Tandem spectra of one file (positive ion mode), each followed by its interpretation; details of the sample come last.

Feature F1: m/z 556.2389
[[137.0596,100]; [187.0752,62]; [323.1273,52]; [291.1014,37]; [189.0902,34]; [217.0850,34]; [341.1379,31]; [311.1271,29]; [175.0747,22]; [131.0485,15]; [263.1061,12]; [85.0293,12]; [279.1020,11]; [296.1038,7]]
[M+NH4]+ of C26H34O12: COc1cc(C(O)C2COC(c3ccc(OC4OC(CO)C(O)C(O)C4O)c(OC)c3)C2CO)ccc1O, or an isomer much like it. Class: Lignan glycosides.
Structure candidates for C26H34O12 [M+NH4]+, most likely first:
- olivil 4-O-glucopyranoside, COc1cc(CC2(O)COC(c3ccc(OC4OC(CO)C(O)C(O)C4O)c(OC)c3)C2CO)ccc1O: 8%
- COc1cc(C(O)C2COC(c3ccc(OC4OC(CO)C(O)C(O)C4O)c(OC)c3)C2CO)ccc1O: 8%
- Olivil 4'-O-glucoside, COc1cc(C2OCC(O)(Cc3ccc(OC4OC(CO)C(O)C(O)C4O)c(OC)c3)C2CO)ccc1O: 6%
- COc1cc2c(cc1O)CC(O)(CO)C(CO)C2c1ccc(OC2OC(CO)C(O)C(O)C2O)c(OC)c1: 5%
- Tanegoside (Not validated), COc1cc(C2OCC(C(OC3OC(CO)C(O)C(O)C3O)c3ccc(O)c(OC)c3)C2CO)ccc1O: 4%
- other: 69%
Peak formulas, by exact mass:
- 85.0293 C4H5O2+
- 131.0485 C9H7O+
- 137.0596 C8H9O2+
- 175.0747 C11H11O2+
- 187.0752 C12H11O2+
- 189.0902 C12H13O2+
- 217.0850 C13H13O3+
- 263.1061 C18H15O2+
- 279.1020 C18H15O3+
- 291.1014 C19H15O3+

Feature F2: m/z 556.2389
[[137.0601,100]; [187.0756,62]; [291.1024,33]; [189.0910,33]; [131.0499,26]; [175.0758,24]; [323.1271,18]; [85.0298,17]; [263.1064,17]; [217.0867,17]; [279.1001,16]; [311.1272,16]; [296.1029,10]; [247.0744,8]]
[M+NH4]+ of C26H34O12: COc1cc(C(O)C2COC(c3ccc(OC4OC(CO)C(O)C(O)C4O)c(OC)c3)C2CO)ccc1O, or an isomer much like it. Class: Lignan glycosides.
Structure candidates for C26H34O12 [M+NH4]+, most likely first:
- olivil 4-O-glucopyranoside, COc1cc(CC2(O)COC(c3ccc(OC4OC(CO)C(O)C(O)C4O)c(OC)c3)C2CO)ccc1O: 8%
- COc1cc(C(O)C2COC(c3ccc(OC4OC(CO)C(O)C(O)C4O)c(OC)c3)C2CO)ccc1O: 8%
- Olivil 4'-O-glucoside, COc1cc(C2OCC(O)(Cc3ccc(OC4OC(CO)C(O)C(O)C4O)c(OC)c3)C2CO)ccc1O: 6%
- COc1cc2c(cc1O)CC(O)(CO)C(CO)C2c1ccc(OC2OC(CO)C(O)C(O)C2O)c(OC)c1: 5%
- Tanegoside (Not validated), COc1cc(C2OCC(C(OC3OC(CO)C(O)C(O)C3O)c3ccc(O)c(OC)c3)C2CO)ccc1O: 4%
- other: 69%
Peak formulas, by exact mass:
- 131.0499 C9H7O+
- 137.0601 C8H9O2+
- 175.0758 C11H11O2+
- 187.0756 C12H11O2+
- 189.0910 C12H13O2+
- 217.0867 C13H13O3+
- 247.0744 C17H11O2+
- 263.1064 C18H15O2+
- 291.1024 C19H15O3+

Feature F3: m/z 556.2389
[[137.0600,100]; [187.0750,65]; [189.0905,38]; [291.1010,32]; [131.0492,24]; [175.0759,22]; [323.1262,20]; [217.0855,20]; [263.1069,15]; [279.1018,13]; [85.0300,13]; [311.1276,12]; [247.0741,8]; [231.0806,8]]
[M+NH4]+ of C26H34O12: COc1cc(C(O)C2COC(c3ccc(OC4OC(CO)C(O)C(O)C4O)c(OC)c3)C2CO)ccc1O, or an isomer much like it. Class: Lignan glycosides.
Structure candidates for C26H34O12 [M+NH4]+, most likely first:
- olivil 4-O-glucopyranoside, COc1cc(CC2(O)COC(c3ccc(OC4OC(CO)C(O)C(O)C4O)c(OC)c3)C2CO)ccc1O: 8%
- COc1cc(C(O)C2COC(c3ccc(OC4OC(CO)C(O)C(O)C4O)c(OC)c3)C2CO)ccc1O: 8%
- Olivil 4'-O-glucoside, COc1cc(C2OCC(O)(Cc3ccc(OC4OC(CO)C(O)C(O)C4O)c(OC)c3)C2CO)ccc1O: 6%
- COc1cc2c(cc1O)CC(O)(CO)C(CO)C2c1ccc(OC2OC(CO)C(O)C(O)C2O)c(OC)c1: 5%
- Tanegoside (Not validated), COc1cc(C2OCC(C(OC3OC(CO)C(O)C(O)C3O)c3ccc(O)c(OC)c3)C2CO)ccc1O: 4%
- other: 69%
Peak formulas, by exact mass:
- 131.0492 C9H7O+
- 137.0600 C8H9O2+
- 175.0759 C11H11O2+
- 187.0750 C12H11O2+
- 189.0905 C12H13O2+
- 217.0855 C13H13O3+
- 231.0806 C17H11O+
- 263.1069 C18H15O2+
- 279.1018 C18H15O3+
- 291.1010 C19H15O3+

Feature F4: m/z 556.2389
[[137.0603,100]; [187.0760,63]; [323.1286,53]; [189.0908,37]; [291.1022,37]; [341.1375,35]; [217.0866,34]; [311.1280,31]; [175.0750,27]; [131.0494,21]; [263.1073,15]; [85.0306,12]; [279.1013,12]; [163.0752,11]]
[M+NH4]+ of C26H34O12: COc1cc(C(O)C2COC(c3ccc(OC4OC(CO)C(O)C(O)C4O)c(OC)c3)C2CO)ccc1O, or an isomer much like it. Class: Lignan glycosides.
Structure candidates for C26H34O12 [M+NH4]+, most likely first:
- olivil 4-O-glucopyranoside, COc1cc(CC2(O)COC(c3ccc(OC4OC(CO)C(O)C(O)C4O)c(OC)c3)C2CO)ccc1O: 8%
- COc1cc(C(O)C2COC(c3ccc(OC4OC(CO)C(O)C(O)C4O)c(OC)c3)C2CO)ccc1O: 8%
- Olivil 4'-O-glucoside, COc1cc(C2OCC(O)(Cc3ccc(OC4OC(CO)C(O)C(O)C4O)c(OC)c3)C2CO)ccc1O: 6%
- COc1cc2c(cc1O)CC(O)(CO)C(CO)C2c1ccc(OC2OC(CO)C(O)C(O)C2O)c(OC)c1: 5%
- Tanegoside (Not validated), COc1cc(C2OCC(C(OC3OC(CO)C(O)C(O)C3O)c3ccc(O)c(OC)c3)C2CO)ccc1O: 4%
- other: 69%
Peak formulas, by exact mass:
- 131.0494 C9H7O+
- 137.0603 C8H9O2+
- 163.0752 C10H11O2+
- 175.0750 C11H11O2+
- 187.0760 C12H11O2+
- 189.0908 C12H13O2+
- 217.0866 C13H13O3+
- 263.1073 C18H15O2+
- 279.1013 C18H15O3+
- 291.1022 C19H15O3+

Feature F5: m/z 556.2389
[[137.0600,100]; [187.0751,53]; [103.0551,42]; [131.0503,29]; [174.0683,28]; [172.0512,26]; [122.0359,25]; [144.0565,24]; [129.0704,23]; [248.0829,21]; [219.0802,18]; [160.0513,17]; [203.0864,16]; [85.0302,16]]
olivil 4-O-glucopyranoside, C26H34O12, [M+NH4]+, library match (level 2). SMILES COc1cc(CC2(O)COC(c3ccc(OC4OC(CO)C(O)C(O)C4O)c(OC)c3)C2CO)ccc1O Could also be Olivil 4'-O-glucoside (COc1cc(C2OCC(O)(Cc3ccc(OC4OC(CO)C(O)C(O)C4O)c(OC)c3)C2CO)ccc1O). Class: Lignans, neolignans and related compounds > Lignan glycosides.
Peak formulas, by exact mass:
- 103.0551 C8H7+
- 122.0359 C7H6O2+•
- 129.0704 C10H9+
- 137.0600 C8H9O2+
- 144.0565 C10H8O+•
- 160.0513 C10H8O2+•
- 172.0512 C11H8O2+•
- 174.0683 C11H10O2+•
- 187.0751 C12H11O2+
- 203.0864 C16H11+
- 219.0802 C16H11O+
- 248.0829 C17H12O2+•

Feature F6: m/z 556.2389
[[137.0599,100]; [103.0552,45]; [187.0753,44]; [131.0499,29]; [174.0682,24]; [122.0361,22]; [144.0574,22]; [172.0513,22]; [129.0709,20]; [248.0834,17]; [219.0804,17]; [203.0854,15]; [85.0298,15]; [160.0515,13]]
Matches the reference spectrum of olivil 4-O-glucopyranoside. Formula C26H34O12, ion [M+NH4]+, structure c1(CC2(O)COC(c3ccc(OC4OC(CO)C(O)C(O)C4O)c(OC)c3)C2CO)ccc(O)c(OC)c1. The spectrum does not separate it from Olivil 4'-O-glucoside (COc1cc(C2OCC(O)(Cc3ccc(OC4OC(CO)C(O)C(O)C4O)c(OC)c3)C2CO)ccc1O). Belongs to Lignans, neolignans and related compounds > Lignan glycosides.
Peak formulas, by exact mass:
- 103.0552 C8H7+
- 122.0361 C7H6O2+•
- 129.0709 C10H9+
- 131.0499 C9H7O+
- 137.0599 C8H9O2+
- 144.0574 C10H8O+•
- 160.0515 C10H8O2+•
- 172.0513 C11H8O2+•
- 174.0682 C11H10O2+•
- 187.0753 C12H11O2+
- 203.0854 C16H11+
- 219.0804 C16H11O+
- 248.0834 C17H12O2+•

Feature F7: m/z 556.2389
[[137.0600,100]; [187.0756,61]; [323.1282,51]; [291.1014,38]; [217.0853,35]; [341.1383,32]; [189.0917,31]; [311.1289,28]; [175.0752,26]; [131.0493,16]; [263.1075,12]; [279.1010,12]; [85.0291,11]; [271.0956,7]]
[M+NH4]+ of C26H34O12: COc1cc(C(O)C2COC(c3ccc(OC4OC(CO)C(O)C(O)C4O)c(OC)c3)C2CO)ccc1O, or an isomer much like it. Class: Lignan glycosides.
Structure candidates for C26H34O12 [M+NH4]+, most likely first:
- olivil 4-O-glucopyranoside, COc1cc(CC2(O)COC(c3ccc(OC4OC(CO)C(O)C(O)C4O)c(OC)c3)C2CO)ccc1O: 8%
- COc1cc(C(O)C2COC(c3ccc(OC4OC(CO)C(O)C(O)C4O)c(OC)c3)C2CO)ccc1O: 8%
- Olivil 4'-O-glucoside, COc1cc(C2OCC(O)(Cc3ccc(OC4OC(CO)C(O)C(O)C4O)c(OC)c3)C2CO)ccc1O: 6%
- COc1cc2c(cc1O)CC(O)(CO)C(CO)C2c1ccc(OC2OC(CO)C(O)C(O)C2O)c(OC)c1: 5%
- Tanegoside (Not validated), COc1cc(C2OCC(C(OC3OC(CO)C(O)C(O)C3O)c3ccc(O)c(OC)c3)C2CO)ccc1O: 4%
- other: 69%
Peak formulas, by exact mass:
- 85.0291 C4H5O2+
- 131.0493 C9H7O+
- 137.0600 C8H9O2+
- 175.0752 C11H11O2+
- 187.0756 C12H11O2+
- 189.0917 C12H13O2+
- 217.0853 C13H13O3+
- 263.1075 C18H15O2+
- 271.0956 C16H15O4+
- 279.1010 C18H15O3+
- 291.1014 C19H15O3+

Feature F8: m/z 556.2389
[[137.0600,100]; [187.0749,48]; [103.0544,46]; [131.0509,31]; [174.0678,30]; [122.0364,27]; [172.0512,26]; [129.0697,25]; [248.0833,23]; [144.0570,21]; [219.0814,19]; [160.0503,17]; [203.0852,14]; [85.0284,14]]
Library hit: olivil 4-O-glucopyranoside; C26H34O12; [M+NH4]+; COc1cc(CC2(O)COC(c3ccc(OC4OC(CO)C(O)C(O)C4O)c(OC)c3)C2CO)ccc1O. The spectrum does not separate it from Olivil 4'-O-glucoside (COc1cc(C2OCC(O)(Cc3ccc(OC4OC(CO)C(O)C(O)C4O)c(OC)c3)C2CO)ccc1O). Class: Lignans, neolignans and related compounds > Lignan glycosides.
Peak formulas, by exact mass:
- 85.0284 C4H5O2+
- 103.0544 C8H7+
- 122.0364 C7H6O2+•
- 129.0697 C10H9+
- 137.0600 C8H9O2+
- 144.0570 C10H8O+•
- 172.0512 C11H8O2+•
- 174.0678 C11H10O2+•
- 187.0749 C12H11O2+
- 203.0852 C16H11+
- 219.0814 C16H11O+
- 248.0833 C17H12O2+•

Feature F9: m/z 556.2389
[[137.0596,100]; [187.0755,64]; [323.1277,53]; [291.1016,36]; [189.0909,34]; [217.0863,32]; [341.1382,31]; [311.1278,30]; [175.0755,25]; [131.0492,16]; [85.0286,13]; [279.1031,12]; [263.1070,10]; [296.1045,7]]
[M+NH4]+ of C26H34O12: COc1cc(C(O)C2COC(c3ccc(OC4OC(CO)C(O)C(O)C4O)c(OC)c3)C2CO)ccc1O, or an isomer much like it. Class: Lignan glycosides.
Structure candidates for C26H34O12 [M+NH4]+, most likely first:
- olivil 4-O-glucopyranoside, COc1cc(CC2(O)COC(c3ccc(OC4OC(CO)C(O)C(O)C4O)c(OC)c3)C2CO)ccc1O: 8%
- COc1cc(C(O)C2COC(c3ccc(OC4OC(CO)C(O)C(O)C4O)c(OC)c3)C2CO)ccc1O: 8%
- Olivil 4'-O-glucoside, COc1cc(C2OCC(O)(Cc3ccc(OC4OC(CO)C(O)C(O)C4O)c(OC)c3)C2CO)ccc1O: 6%
- COc1cc2c(cc1O)CC(O)(CO)C(CO)C2c1ccc(OC2OC(CO)C(O)C(O)C2O)c(OC)c1: 5%
- Tanegoside (Not validated), COc1cc(C2OCC(C(OC3OC(CO)C(O)C(O)C3O)c3ccc(O)c(OC)c3)C2CO)ccc1O: 4%
- other: 69%
Peak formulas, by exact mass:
- 85.0286 C4H5O2+
- 131.0492 C9H7O+
- 137.0596 C8H9O2+
- 175.0755 C11H11O2+
- 187.0755 C12H11O2+
- 189.0909 C12H13O2+
- 217.0863 C13H13O3+
- 263.1070 C18H15O2+
- 291.1016 C19H15O3+

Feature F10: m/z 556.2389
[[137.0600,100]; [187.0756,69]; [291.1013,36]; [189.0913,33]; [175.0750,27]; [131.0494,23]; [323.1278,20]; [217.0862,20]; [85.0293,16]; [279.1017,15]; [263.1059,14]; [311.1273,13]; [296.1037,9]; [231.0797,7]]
[M+NH4]+ of C26H34O12: COc1cc(C(O)C2COC(c3ccc(OC4OC(CO)C(O)C(O)C4O)c(OC)c3)C2CO)ccc1O, or an isomer much like it. Class: Lignan glycosides.
Structure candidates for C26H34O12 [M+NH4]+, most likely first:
- olivil 4-O-glucopyranoside, COc1cc(CC2(O)COC(c3ccc(OC4OC(CO)C(O)C(O)C4O)c(OC)c3)C2CO)ccc1O: 8%
- COc1cc(C(O)C2COC(c3ccc(OC4OC(CO)C(O)C(O)C4O)c(OC)c3)C2CO)ccc1O: 8%
- Olivil 4'-O-glucoside, COc1cc(C2OCC(O)(Cc3ccc(OC4OC(CO)C(O)C(O)C4O)c(OC)c3)C2CO)ccc1O: 6%
- COc1cc2c(cc1O)CC(O)(CO)C(CO)C2c1ccc(OC2OC(CO)C(O)C(O)C2O)c(OC)c1: 5%
- Tanegoside (Not validated), COc1cc(C2OCC(C(OC3OC(CO)C(O)C(O)C3O)c3ccc(O)c(OC)c3)C2CO)ccc1O: 4%
- other: 69%
Peak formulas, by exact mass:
- 85.0293 C4H5O2+
- 131.0494 C9H7O+
- 137.0600 C8H9O2+
- 175.0750 C11H11O2+
- 187.0756 C12H11O2+
- 189.0913 C12H13O2+
- 217.0862 C13H13O3+
- 231.0797 C17H11O+
- 263.1059 C18H15O2+
- 279.1017 C18H15O3+
- 291.1013 C19H15O3+

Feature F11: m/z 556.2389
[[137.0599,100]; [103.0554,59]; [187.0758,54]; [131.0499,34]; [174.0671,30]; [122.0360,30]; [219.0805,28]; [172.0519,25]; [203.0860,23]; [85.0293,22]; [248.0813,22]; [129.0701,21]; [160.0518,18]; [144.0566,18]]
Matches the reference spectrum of olivil 4-O-glucopyranoside. Formula C26H34O12, ion [M+NH4]+, structure COc1cc(CC2(O)COC(c3ccc(OC4OC(CO)C(O)C(O)C4O)c(OC)c3)C2CO)ccc1O. Ambiguous: Olivil 4'-O-glucoside (COc1cc(C2OCC(O)(Cc3ccc(OC4OC(CO)C(O)C(O)C4O)c(OC)c3)C2CO)ccc1O) fits too. Class: Lignans, neolignans and related compounds > Lignan glycosides.
Peak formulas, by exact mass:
- 85.0293 C4H5O2+
- 122.0360 C7H6O2+•
- 129.0701 C10H9+
- 131.0499 C9H7O+
- 137.0599 C8H9O2+
- 144.0566 C10H8O+•
- 160.0518 C10H8O2+•
- 172.0519 C11H8O2+•
- 174.0671 C11H10O2+•
- 187.0758 C12H11O2+
- 203.0860 C16H11+
- 219.0805 C16H11O+

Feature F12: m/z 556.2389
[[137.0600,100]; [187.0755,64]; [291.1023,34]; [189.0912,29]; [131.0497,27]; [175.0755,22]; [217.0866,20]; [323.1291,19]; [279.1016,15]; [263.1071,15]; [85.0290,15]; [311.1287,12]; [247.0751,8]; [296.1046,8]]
[M+NH4]+ of C26H34O12: COc1cc(C(O)C2COC(c3ccc(OC4OC(CO)C(O)C(O)C4O)c(OC)c3)C2CO)ccc1O, or an isomer much like it. Class: Lignan glycosides.
Structure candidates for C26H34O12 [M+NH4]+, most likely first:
- olivil 4-O-glucopyranoside, COc1cc(CC2(O)COC(c3ccc(OC4OC(CO)C(O)C(O)C4O)c(OC)c3)C2CO)ccc1O: 8%
- COc1cc(C(O)C2COC(c3ccc(OC4OC(CO)C(O)C(O)C4O)c(OC)c3)C2CO)ccc1O: 8%
- Olivil 4'-O-glucoside, COc1cc(C2OCC(O)(Cc3ccc(OC4OC(CO)C(O)C(O)C4O)c(OC)c3)C2CO)ccc1O: 6%
- COc1cc2c(cc1O)CC(O)(CO)C(CO)C2c1ccc(OC2OC(CO)C(O)C(O)C2O)c(OC)c1: 5%
- Tanegoside (Not validated), COc1cc(C2OCC(C(OC3OC(CO)C(O)C(O)C3O)c3ccc(O)c(OC)c3)C2CO)ccc1O: 4%
- other: 69%
Peak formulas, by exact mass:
- 85.0290 C4H5O2+
- 131.0497 C9H7O+
- 137.0600 C8H9O2+
- 175.0755 C11H11O2+
- 187.0755 C12H11O2+
- 189.0912 C12H13O2+
- 217.0866 C13H13O3+
- 247.0751 C17H11O2+
- 263.1071 C18H15O2+
- 279.1016 C18H15O3+
- 291.1023 C19H15O3+

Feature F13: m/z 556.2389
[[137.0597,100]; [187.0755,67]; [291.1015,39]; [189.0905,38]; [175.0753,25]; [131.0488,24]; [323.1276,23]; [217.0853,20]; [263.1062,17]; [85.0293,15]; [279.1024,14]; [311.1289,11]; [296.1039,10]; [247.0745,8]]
[M+NH4]+ of C26H34O12: COc1cc(C(O)C2COC(c3ccc(OC4OC(CO)C(O)C(O)C4O)c(OC)c3)C2CO)ccc1O, or an isomer much like it. Class: Lignan glycosides.
Structure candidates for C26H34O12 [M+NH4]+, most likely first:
- olivil 4-O-glucopyranoside, COc1cc(CC2(O)COC(c3ccc(OC4OC(CO)C(O)C(O)C4O)c(OC)c3)C2CO)ccc1O: 8%
- COc1cc(C(O)C2COC(c3ccc(OC4OC(CO)C(O)C(O)C4O)c(OC)c3)C2CO)ccc1O: 8%
- Olivil 4'-O-glucoside, COc1cc(C2OCC(O)(Cc3ccc(OC4OC(CO)C(O)C(O)C4O)c(OC)c3)C2CO)ccc1O: 6%
- COc1cc2c(cc1O)CC(O)(CO)C(CO)C2c1ccc(OC2OC(CO)C(O)C(O)C2O)c(OC)c1: 5%
- Tanegoside (Not validated), COc1cc(C2OCC(C(OC3OC(CO)C(O)C(O)C3O)c3ccc(O)c(OC)c3)C2CO)ccc1O: 4%
- other: 69%
Peak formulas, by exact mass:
- 85.0293 C4H5O2+
- 131.0488 C9H7O+
- 137.0597 C8H9O2+
- 175.0753 C11H11O2+
- 187.0755 C12H11O2+
- 189.0905 C12H13O2+
- 217.0853 C13H13O3+
- 247.0745 C17H11O2+
- 263.1062 C18H15O2+
- 279.1024 C18H15O3+
- 291.1015 C19H15O3+

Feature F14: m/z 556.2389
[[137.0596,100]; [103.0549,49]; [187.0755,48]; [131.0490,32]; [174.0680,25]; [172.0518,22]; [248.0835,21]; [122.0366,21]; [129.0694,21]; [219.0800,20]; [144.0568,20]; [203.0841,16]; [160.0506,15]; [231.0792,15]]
Putatively olivil 4-O-glucopyranoside (C26H34O12, [M+NH4]+): COc1cc(CC2(O)COC(c3ccc(OC4OC(CO)C(O)C(O)C4O)c(OC)c3)C2CO)ccc1O The isomer Olivil 4'-O-glucoside (COc1cc(C2OCC(O)(Cc3ccc(OC4OC(CO)C(O)C(O)C4O)c(OC)c3)C2CO)ccc1O) fits about as well. Belongs to Lignans, neolignans and related compounds > Lignan glycosides.
Peak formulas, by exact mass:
- 103.0549 C8H7+
- 122.0366 C7H6O2+•
- 129.0694 C10H9+
- 131.0490 C9H7O+
- 137.0596 C8H9O2+
- 144.0568 C10H8O+•
- 172.0518 C11H8O2+•
- 174.0680 C11H10O2+•
- 187.0755 C12H11O2+
- 219.0800 C16H11O+
- 248.0835 C17H12O2+•

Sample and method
Species: Ginkgo biloba
Acquired on: 6520B Q-TOF LC/MS
Preparation in this study: Purified compounds analysed by LC-ESI MS/MS on an Agilent 6520B Q-TOF in positive ionization mode, isolated precursor acquisition.
Run details: material: olivil 4-O-glucopyranoside; run type: standard
Title: MS/MS spectra of 48 purified compounds from Ginkgo Biloba
